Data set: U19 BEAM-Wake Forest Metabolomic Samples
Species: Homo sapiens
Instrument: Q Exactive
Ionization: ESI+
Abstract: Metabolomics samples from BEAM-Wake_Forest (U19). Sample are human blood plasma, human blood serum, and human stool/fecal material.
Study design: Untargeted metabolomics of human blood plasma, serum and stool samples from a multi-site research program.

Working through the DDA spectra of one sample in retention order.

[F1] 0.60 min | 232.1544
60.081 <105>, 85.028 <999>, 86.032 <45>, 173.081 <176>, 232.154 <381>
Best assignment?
CAR 4:0, C11H21NO4, [M+H]+ (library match).
Annotated peaks: 60.081 = C3H10N+; 85.028 = C4H5O2+; 173.081 = C8H13O4+ (loss of C3H9N); 232.154 = C11H22NO4+ precursor

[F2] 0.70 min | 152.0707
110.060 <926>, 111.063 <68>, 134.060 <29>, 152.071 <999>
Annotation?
Ion formula C8H10NO2+; adduct and structure open. Confidence 1.00.
Annotated peaks: 110.060 = C6H8NO+ (loss of C2H2O); 152.071 = C8H10NO2+ precursor

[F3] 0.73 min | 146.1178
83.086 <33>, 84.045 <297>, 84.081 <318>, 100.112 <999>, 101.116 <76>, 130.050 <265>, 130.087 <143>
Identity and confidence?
Ion formula C7H16NO2+; adduct and structure open. Class: Carboxylic acids and derivatives. Confidence 1.00.
Annotated peaks: 84.045 = C4H6NO+ (loss of C3H10O); 84.081 = C5H10N+ (loss of C2H6O2); 100.112 = C6H14N+ (loss of CH2O2); 130.087 = C6H12NO2+ (loss of CH4)

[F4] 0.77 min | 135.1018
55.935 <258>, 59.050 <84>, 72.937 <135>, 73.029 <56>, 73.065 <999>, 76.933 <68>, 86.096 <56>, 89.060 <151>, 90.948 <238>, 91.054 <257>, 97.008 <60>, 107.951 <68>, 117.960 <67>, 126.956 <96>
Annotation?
C6H15O3+; most likely C6H14O3 as [M+H]+. No structure assigned. Class: Organooxygen compounds. Confidence 0.94.
Structure candidates for C6H14O3 [M+H]+, most likely first: 2-(2-Ethoxyethoxy)ethanol, CCOCCOCCO: 62%; something else: 38%
Annotated peaks: 59.050 = C3H7O+ (loss of C3H8O2); 73.029 = C3H5O2+ (loss of C3H10O); 73.065 = C4H9O+ (loss of C2H6O2); 89.060 = C4H9O2+ (loss of C2H6O)

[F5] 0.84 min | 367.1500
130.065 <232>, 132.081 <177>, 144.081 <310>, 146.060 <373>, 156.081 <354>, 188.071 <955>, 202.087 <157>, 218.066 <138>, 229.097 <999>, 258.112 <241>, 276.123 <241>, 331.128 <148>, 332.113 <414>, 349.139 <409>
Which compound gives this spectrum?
C17H22N2O7, [M+H]+: 1-beta-D-Glucopyranosyl-L-tryptophan or an isomer (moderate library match). NC(Cc1cn(C2OC(CO)C(O)C(O)C2O)c2ccccc12)C(=O)O.
Annotated peaks: 130.065 = C9H8N+; 132.081 = C9H10N+; 144.081 = C10H10N+; 146.060 = C9H8NO+; 156.081 = C11H10N+; 188.071 = C11H10NO2+; 202.087 = C12H12NO2+; 218.066 = C8H12NO6+; 229.097 = C13H13N2O2+; 258.112 = C15H16NO3+; 276.123 = C15H18NO4+ (loss of C2H5NO3); 332.113 = C17H18NO6+ (loss of H2O + NH3)

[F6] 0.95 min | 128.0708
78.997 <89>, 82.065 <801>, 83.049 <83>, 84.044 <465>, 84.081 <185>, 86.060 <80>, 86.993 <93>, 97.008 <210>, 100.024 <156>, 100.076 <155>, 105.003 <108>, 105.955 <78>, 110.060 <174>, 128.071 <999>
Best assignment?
Ion formula C6H10NO2+; adduct and structure open. Confidence 0.99.
Annotated peaks: 82.065 = C5H8N+ (loss of CH2O2); 83.049 = C5H7O+ (loss of CH3NO); 84.044 = C4H6NO+ (loss of C2H4O); 84.081 = C5H10N+ (loss of CO2); 86.060 = C4H8NO+ (loss of C2H2O); 100.076 = C5H10NO+ (loss of CO); 110.060 = C6H8NO+ (loss of H2O); 128.071 = C6H10NO2+ precursor

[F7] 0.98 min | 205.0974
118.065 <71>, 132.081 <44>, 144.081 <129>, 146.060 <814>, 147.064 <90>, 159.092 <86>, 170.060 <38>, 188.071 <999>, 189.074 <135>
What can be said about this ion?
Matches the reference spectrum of Tryptophan. Formula C11H12N2O2, ion [M+H]+, structure c1ccc2c(CC(N)C(=O)O)c[nH]c2c1. Ambiguous: O=C(O)CNCc1c[nH]c2ccccc12 fits too.
Annotated peaks: 118.065 = C8H8N+ (loss of C3H5NO2); 132.081 = C9H10N+ (loss of C2H3NO2); 144.081 = C10H10N+ (loss of CH3NO2); 146.060 = C9H8NO+ (loss of C2H5NO); 159.092 = C10H11N2+ (loss of CH2O2); 170.060 = C11H8NO+ (loss of H2O + NH3); 188.071 = C11H10NO2+ (loss of NH3)

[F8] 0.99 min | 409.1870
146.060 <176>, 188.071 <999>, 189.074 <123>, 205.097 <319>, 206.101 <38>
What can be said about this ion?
Ion formula C22H25N4O4+; adduct and structure open. Confidence 0.99.
Structure candidates for C11H12N2O2 [2M+H]+, most likely first: Tryptophan, NC(Cc1c[nH]c2ccccc12)C(=O)O: 30%; something else: 70%
Annotated peaks: 146.060 = C9H8NO+; 188.071 = C11H10NO2+; 205.097 = C11H13N2O2+

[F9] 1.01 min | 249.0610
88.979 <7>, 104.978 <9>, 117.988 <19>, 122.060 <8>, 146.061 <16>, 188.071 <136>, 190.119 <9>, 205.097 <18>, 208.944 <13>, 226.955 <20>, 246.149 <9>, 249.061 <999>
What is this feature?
Not annotated.

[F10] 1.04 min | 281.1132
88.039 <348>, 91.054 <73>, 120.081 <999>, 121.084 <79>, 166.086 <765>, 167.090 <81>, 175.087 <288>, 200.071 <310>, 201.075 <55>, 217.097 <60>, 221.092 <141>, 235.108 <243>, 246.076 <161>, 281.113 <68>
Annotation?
Neutral formula C13H16N2O5 ([M+H]+); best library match Asp-Phe, SMILES NC(CC(=O)O)C(O)=NC(Cc1ccccc1)C(=O)O.
Annotated peaks: 88.039 = C3H6NO2+; 91.054 = C7H7+ benzyl/tropylium; 120.081 = C8H10N+ phenylalanine immonium; 166.086 = C9H12NO2+; 175.087 = C10H11N2O+; 200.071 = C12H10NO2+ (loss of CH7NO3); 217.097 = C12H13N2O2+ (loss of CH2O2 + H2O); 221.092 = C11H13N2O3+ (loss of C2H4O2); 235.108 = C12H15N2O3+ (loss of CH2O2); 246.076 = C13H12NO4+ (loss of H2O + NH3); 281.113 = C13H17N2O5+ precursor

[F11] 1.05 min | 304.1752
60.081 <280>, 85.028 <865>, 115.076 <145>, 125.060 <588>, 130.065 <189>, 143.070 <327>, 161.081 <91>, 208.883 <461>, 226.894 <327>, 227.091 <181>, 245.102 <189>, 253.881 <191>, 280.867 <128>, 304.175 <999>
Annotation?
Lipid: CAR 7:1;O2 (C14H25NO6, [M+H]+).
Annotated peaks: 60.081 = C3H10N+; 85.028 = C4H5O2+; 115.076 = C6H11O2+; 125.060 = C7H9O2+; 130.065 = C9H8N+; 143.070 = C7H11O3+; 161.081 = C7H13O4+; 227.091 = C11H15O5+ (loss of C3H11NO); 245.102 = C11H17O6+ (loss of C3H9N); 304.175 = C14H26NO6+ precursor

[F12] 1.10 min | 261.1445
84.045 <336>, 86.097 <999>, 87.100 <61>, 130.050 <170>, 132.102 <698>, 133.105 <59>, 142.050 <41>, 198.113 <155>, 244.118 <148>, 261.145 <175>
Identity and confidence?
[M+H]+ of gamma-Glutamylleucine (C11H20N2O5); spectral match. CC(C)CC(NC(=O)CCC(N)C(=O)O)C(=O)O No standard was run, so an isomer is possible.
Annotated peaks: 84.045 = C4H6NO+; 86.097 = C5H12N+; 130.050 = C5H8NO3+; 132.102 = C6H14NO2+; 142.050 = C6H8NO3+; 198.113 = C10H16NO3+ (loss of CH5NO2); 244.118 = C11H18NO5+ (loss of NH3); 261.145 = C11H21N2O5+ precursor

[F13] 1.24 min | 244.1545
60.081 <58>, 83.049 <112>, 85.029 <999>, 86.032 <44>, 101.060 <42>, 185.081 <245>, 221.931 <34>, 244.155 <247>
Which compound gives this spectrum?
[M]+ of CAR 5:1, C12H22NO4; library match, given at the level the spectrum supports.
Annotated peaks: 60.081 = C3H10N+; 83.049 = C5H7O+; 85.029 = C4H5O2+; 101.060 = C5H9O2+; 185.081 = C9H13O4+ (loss of C3H9N); 244.155 = C12H22NO4+ precursor

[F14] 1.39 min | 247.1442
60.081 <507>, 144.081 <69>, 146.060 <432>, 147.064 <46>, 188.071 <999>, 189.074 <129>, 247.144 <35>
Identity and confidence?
C14H18N2O2, seen as [M+H]+. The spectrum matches Hypaphorine, C[N+](C)(C)C(Cc1c[nH]c2ccccc12)C(=O)[O-] (MSI level 2).
Annotated peaks: 60.081 = C3H10N+ protonated trimethylamine; 144.081 = C10H10N+; 146.060 = C9H8NO+; 188.071 = C11H10NO2+ (loss of C3H9N); 247.144 = C14H19N2O2+ precursor

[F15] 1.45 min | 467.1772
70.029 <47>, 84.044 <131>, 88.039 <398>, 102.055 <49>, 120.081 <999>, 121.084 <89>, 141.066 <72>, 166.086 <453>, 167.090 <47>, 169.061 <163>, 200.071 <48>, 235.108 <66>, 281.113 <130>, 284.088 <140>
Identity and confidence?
C20H27N4O9+; most likely C20H26N4O9 as [M+H]+. No structure assigned. Confidence 0.97.
Structure candidates for C20H26N4O9 [M+H]+, most likely first: NC(CCC(=O)O)C(=O)NCC(=O)NC(CC(=O)O)C(=O)NC(Cc1ccccc1)C(=O)O (in silico): 20%; something else: 80%
Annotated peaks: 70.029 = C3H4NO+; 84.044 = C4H6NO+; 88.039 = C3H6NO2+; 102.055 = C4H8NO2+; 120.081 = C8H10N+; 141.066 = C6H9N2O2+; 166.086 = C9H12NO2+; 169.061 = C7H9N2O3+; 200.071 = C12H10NO2+; 235.108 = C12H15N2O3+; 281.113 = C13H17N2O5+; 284.088 = C11H14N3O6+

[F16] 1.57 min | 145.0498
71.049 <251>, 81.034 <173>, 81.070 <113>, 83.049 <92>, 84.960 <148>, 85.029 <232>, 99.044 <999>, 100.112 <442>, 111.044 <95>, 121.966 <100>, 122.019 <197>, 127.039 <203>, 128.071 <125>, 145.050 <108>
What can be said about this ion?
Ion formula C6H9O4+; adduct and structure open. Confidence 1.00.
Annotated peaks: 71.049 = C4H7O+ (loss of C2H2O3); 81.034 = C5H5O+ (loss of CH2O2 + H2O); 83.049 = C5H7O+ (loss of CH2O3); 85.029 = C4H5O2+ (loss of C2H4O2); 99.044 = C5H7O2+ (loss of CH2O2); 127.039 = C6H7O3+ (loss of H2O); 145.050 = C6H9O4+ precursor

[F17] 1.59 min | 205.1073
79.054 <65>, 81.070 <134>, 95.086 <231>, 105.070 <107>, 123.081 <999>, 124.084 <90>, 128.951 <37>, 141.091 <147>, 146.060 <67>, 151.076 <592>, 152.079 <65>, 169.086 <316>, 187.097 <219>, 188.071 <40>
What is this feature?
Level 3: related to the [M+H]+ ion of Hydroxysebacic acid, O=C(O)CCCCCCC(O)CC(=O)O, with -CH2 (-14.0157 Da). Likely C9H16O5, observed as [M+H]+. Treat the relationship as a lead only.
Annotated peaks: 79.054 = C6H7+; 81.070 = C6H9+; 95.086 = C7H11+; 105.070 = C8H9+; 123.081 = C8H11O+ (loss of CH6O4); 141.091 = C8H13O2+ (loss of CH2O2 + H2O); 151.076 = C9H11O2+ (loss of 3 H2O); 169.086 = C9H13O3+ (loss of 2 H2O); 187.097 = C9H15O4+ (loss of H2O)

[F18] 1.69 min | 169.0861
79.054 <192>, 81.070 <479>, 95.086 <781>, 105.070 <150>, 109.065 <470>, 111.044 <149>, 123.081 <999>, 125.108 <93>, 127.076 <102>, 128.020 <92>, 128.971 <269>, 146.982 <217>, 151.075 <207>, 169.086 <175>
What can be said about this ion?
Ion formula C9H13O3+; adduct and structure open. Confidence 1.00.
Annotated peaks: 79.054 = C6H7+ (loss of C3H6O3); 81.070 = C6H9+ (loss of C3H4O3); 95.086 = C7H11+ (loss of C2H2O3); 105.070 = C8H9+ (loss of CH2O2 + H2O); 109.065 = C7H9O+ (loss of C2H4O2); 111.044 = C6H7O2+ (loss of C3H6O); 123.081 = C8H11O+ (loss of CH2O2); 127.076 = C7H11O2+ (loss of C2H2O); 151.075 = C9H11O2+ (loss of H2O); 169.086 = C9H13O3+ precursor

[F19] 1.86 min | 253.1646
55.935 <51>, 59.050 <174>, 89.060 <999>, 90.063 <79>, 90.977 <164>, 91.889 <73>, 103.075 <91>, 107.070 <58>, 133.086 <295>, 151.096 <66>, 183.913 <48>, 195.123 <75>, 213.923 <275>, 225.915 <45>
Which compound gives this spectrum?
C11H25O6+; most likely C11H24O6 as [M+H]+. No structure assigned. Class: Organooxygen compounds. Confidence 0.97.
Structure candidates for C11H24O6 [M+H]+, most likely first: OCCCOCCOCCOCCOCCO (in silico): 10%; 2,5,8,11,14-Pentaoxahexadecan-16-ol, COCCOCCOCCOCCOCCO: 5%; something else: 85%
Annotated peaks: 59.050 = C3H7O+; 89.060 = C4H9O2+; 103.075 = C5H11O2+; 107.070 = C4H11O3+; 133.086 = C6H13O3+; 151.096 = C6H15O4+; 195.123 = C8H19O5+ (loss of C3H6O)

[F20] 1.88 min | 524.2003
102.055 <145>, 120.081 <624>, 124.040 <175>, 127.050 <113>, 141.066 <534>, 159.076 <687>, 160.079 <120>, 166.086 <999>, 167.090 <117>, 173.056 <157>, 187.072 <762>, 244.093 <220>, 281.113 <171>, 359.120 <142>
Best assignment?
C22H30N5O10+; most likely C22H29N5O10 as [M+H]+. No structure assigned. Confidence 0.97.
Annotated peaks: 102.055 = C4H8NO2+; 120.081 = C8H10N+; 124.040 = C6H6NO2+; 127.050 = C5H7N2O2+; 141.066 = C6H9N2O2+; 159.076 = C6H11N2O3+; 166.086 = C9H12NO2+; 173.056 = C6H9N2O4+; 187.072 = C7H11N2O4+; 244.093 = C9H14N3O5+; 281.113 = C13H17N2O5+; 359.120 = C13H19N4O8+

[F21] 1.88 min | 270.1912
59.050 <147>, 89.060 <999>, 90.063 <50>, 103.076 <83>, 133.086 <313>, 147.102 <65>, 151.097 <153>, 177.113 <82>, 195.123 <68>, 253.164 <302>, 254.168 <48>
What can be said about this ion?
C11H28NO6+; most likely C11H24O6 as [M+NH4]+. No structure assigned. Confidence 0.98.
Structure candidates for C11H24O6 [M+NH4]+, most likely first: CC(CO)OCCOCCOCCOCCO (in silico): 10%; CC(O)COCCOCCOCCOCCO: 10%; 2,5,8,11,14-Pentaoxahexadecan-16-ol, COCCOCCOCCOCCOCCO: 7%; something else: 73%
Annotated peaks: 59.050 = C3H7O+; 89.060 = C4H9O2+; 103.076 = C5H11O2+; 133.086 = C6H13O3+; 147.102 = C7H15O3+; 151.097 = C6H15O4+; 177.113 = C8H17O4+ (loss of C3H11NO2); 195.123 = C8H19O5+ (loss of C3H9NO); 253.164 = C11H25O6+ (loss of NH3)

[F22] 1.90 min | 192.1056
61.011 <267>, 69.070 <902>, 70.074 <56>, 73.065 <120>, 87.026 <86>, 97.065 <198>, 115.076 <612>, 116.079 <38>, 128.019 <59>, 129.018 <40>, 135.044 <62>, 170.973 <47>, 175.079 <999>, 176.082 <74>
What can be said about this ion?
Ion formula C8H18NO2S+; adduct and structure open. Confidence 1.00.
Annotated peaks: 61.011 = C2H5S+; 69.070 = C5H9+; 73.065 = C4H9O+; 87.026 = C4H7S+; 97.065 = C6H9O+ (loss of C2H9NOS); 115.076 = C6H11O2+ (loss of C2H7NS); 175.079 = C8H15O2S+ (loss of NH3)

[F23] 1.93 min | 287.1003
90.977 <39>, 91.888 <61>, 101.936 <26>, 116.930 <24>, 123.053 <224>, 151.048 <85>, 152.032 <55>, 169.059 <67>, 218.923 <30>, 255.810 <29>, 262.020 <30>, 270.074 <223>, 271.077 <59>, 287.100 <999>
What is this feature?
C13H16N2O4, seen as [M+Na]+; assigned to Phenylacetylglutamine, NC(=O)CCC(NC(=O)Cc1ccccc1)C(=O)O. Confidence 0.91.
Structure candidates for C13H16N2O4 [M+Na]+, most likely first: Phenylacetylglutamine, NC(=O)CCC(NC(=O)Cc1ccccc1)C(=O)O: 91%; something else: 9%
Annotated peaks: 123.053 = C4H8N2NaO+; 151.048 = C5H8N2NaO2+; 152.032 = C5H7NNaO3+; 169.059 = C5H10N2NaO3+; 270.074 = C13H13NNaO4+ (loss of NH3); 287.100 = C13H16N2NaO4+ precursor

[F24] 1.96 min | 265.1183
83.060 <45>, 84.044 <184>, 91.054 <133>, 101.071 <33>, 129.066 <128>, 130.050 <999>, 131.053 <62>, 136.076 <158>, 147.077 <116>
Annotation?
[M+H]+, C13H16N2O4, c1cccc(CC(=O)NC(CCC(N)=O)C(=O)O)c1, Phenylacetylglutamine [level 2].
Annotated peaks: 83.060 = C4H7N2+; 84.044 = C4H6NO+; 91.054 = C7H7+ benzyl/tropylium; 101.071 = C4H9N2O+; 129.066 = C5H9N2O2+; 130.050 = C5H8NO3+; 136.076 = C8H10NO+; 147.077 = C5H11N2O3+

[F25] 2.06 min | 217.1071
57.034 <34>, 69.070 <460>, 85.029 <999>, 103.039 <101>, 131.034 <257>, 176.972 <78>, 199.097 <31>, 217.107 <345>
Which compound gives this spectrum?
Best ion formula, uncertain: C10H17O5+. Confidence 0.82.
Annotated peaks: 69.070 = C5H9+; 85.029 = C4H5O2+; 103.039 = C4H7O3+; 131.034 = C5H7O4+ (loss of C5H10O); 217.107 = C10H17O5+ precursor

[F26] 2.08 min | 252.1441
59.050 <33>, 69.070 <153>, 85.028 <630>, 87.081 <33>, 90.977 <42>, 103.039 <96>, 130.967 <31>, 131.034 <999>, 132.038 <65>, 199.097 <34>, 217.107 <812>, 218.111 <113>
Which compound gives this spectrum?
C10H22NO6+; most likely C10H18O6 as [M+NH4]+. No structure assigned. Confidence 0.99.
Annotated peaks: 69.070 = C5H9+; 85.028 = C4H5O2+; 103.039 = C4H7O3+; 131.034 = C5H7O4+; 217.107 = C10H17O5+ (loss of H2O + NH3)

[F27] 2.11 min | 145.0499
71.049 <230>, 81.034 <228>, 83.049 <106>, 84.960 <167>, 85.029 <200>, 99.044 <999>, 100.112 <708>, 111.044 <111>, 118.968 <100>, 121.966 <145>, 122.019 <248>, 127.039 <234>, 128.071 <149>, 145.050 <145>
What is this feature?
Ion formula C6H9O4+; adduct and structure open. Confidence 1.00.
Annotated peaks: 71.049 = C4H7O+ (loss of C2H2O3); 81.034 = C5H5O+ (loss of CH2O2 + H2O); 83.049 = C5H7O+ (loss of CH2O3); 85.029 = C4H5O2+ (loss of C2H4O2); 99.044 = C5H7O2+ (loss of CH2O2); 127.039 = C6H7O3+ (loss of H2O); 145.050 = C6H9O4+ precursor

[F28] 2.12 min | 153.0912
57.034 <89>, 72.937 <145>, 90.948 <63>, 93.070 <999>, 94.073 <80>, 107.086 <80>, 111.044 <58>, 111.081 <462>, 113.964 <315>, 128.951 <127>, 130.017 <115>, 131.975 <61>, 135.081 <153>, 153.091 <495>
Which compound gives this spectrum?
Ion formula C9H13O2+; adduct and structure open. Confidence 0.99.
Annotated peaks: 57.034 = C3H5O+ (loss of C6H8O); 93.070 = C7H9+ (loss of C2H4O2); 107.086 = C8H11+ (loss of CH2O2); 111.044 = C6H7O2+ (loss of C3H6); 111.081 = C7H11O+ (loss of C2H2O); 135.081 = C9H11O+ (loss of H2O); 153.091 = C9H13O2+ precursor

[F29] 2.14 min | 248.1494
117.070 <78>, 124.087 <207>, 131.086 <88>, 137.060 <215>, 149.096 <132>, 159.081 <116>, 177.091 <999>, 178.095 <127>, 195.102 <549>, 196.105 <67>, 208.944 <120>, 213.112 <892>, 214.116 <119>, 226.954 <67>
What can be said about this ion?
C11H22NO5+; most likely C11H18O5 as [M+NH4]+. No structure assigned. Confidence 0.98.
Annotated peaks: 117.070 = C9H9+; 131.086 = C10H11+; 137.060 = C8H9O2+; 149.096 = C10H13O+ (loss of CH9NO4); 159.081 = C11H11O+ (loss of H11NO4); 177.091 = C11H13O2+ (loss of H9NO3); 195.102 = C11H15O3+ (loss of 2 H2O + NH3); 213.112 = C11H17O4+ (loss of H2O + NH3)

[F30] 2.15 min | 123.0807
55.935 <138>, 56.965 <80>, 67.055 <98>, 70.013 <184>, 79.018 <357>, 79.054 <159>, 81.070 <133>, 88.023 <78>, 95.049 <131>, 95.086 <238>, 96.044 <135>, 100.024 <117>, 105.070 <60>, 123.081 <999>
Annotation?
C8H11O+; most likely C8H10O as [M+H]+. No structure assigned. Confidence 0.93.
Annotated peaks: 67.055 = C5H7+ (loss of C3H4O); 79.018 = C5H3O+ (loss of C3H8); 79.054 = C6H7+ (loss of C2H4O); 81.070 = C6H9+ (loss of C2H2O); 95.049 = C6H7O+ (loss of C2H4); 95.086 = C7H11+ (loss of CO); 105.070 = C8H9+ (loss of H2O); 123.081 = C8H11O+ precursor

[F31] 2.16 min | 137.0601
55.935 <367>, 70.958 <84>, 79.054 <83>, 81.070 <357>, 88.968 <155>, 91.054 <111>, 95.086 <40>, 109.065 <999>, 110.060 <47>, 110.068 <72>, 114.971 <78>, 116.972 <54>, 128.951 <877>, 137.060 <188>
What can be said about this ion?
Ion formula C8H9O2+; adduct and structure open. Confidence 0.98.
Structure candidates for C8H8O2 [M+H]+, most likely first: alpha-Methyl-2-furanacrolein, CC(C=O)=Cc1ccco1: 13%; cyclohexa-2,6-diene-1,2-dicarbaldehyde, O=CC1=CCCC=C1C=O: 3%; 3-(5-Methyl-2-furyl)prop-2-enal, Cc1ccc(C=CC=O)o1: 3%; something else: 81%
Annotated peaks: 79.054 = C6H7+ (loss of C2H2O2); 81.070 = C6H9+ (loss of C2O2); 91.054 = C7H7+ (loss of CH2O2); 109.065 = C7H9O+ (loss of CO); 137.060 = C8H9O2+ precursor

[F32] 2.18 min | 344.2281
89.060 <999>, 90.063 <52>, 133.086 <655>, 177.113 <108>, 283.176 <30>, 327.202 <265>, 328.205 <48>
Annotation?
heptaethylene glycol, OCCOCCOCCOCCOCCOCCOCCO or a close isomer (C14H30O8, [M+NH4]+). Class: Organooxygen compounds. Confidence 0.98.
Structure candidates for C14H30O8 [M+NH4]+, most likely first: heptaethylene glycol, OCCOCCOCCOCCOCCOCCOCCO: 48%; something else: 52%
Annotated peaks: 89.060 = C4H9O2+; 133.086 = C6H13O3+; 177.113 = C8H17O4+; 327.202 = C14H31O8+ (loss of NH3)

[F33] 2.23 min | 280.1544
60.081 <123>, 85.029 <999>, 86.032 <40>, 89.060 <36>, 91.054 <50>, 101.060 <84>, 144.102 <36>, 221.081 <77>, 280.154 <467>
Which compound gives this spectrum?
[M]+, C15H22NO4, C[N+](C)(C)CC(CC(=O)O)OC(=O)Cc1ccccc1, Phenylacetyl-carnitine [level 2].
Annotated peaks: 60.081 = C3H10N+ protonated trimethylamine; 85.029 = C4H5O2+ acylcarnitine marker; 91.054 = C7H7+ benzyl/tropylium; 144.102 = C7H14NO2+; 221.081 = C12H13O4+ (loss of C3H9N); 280.154 = C15H22NO4+ precursor
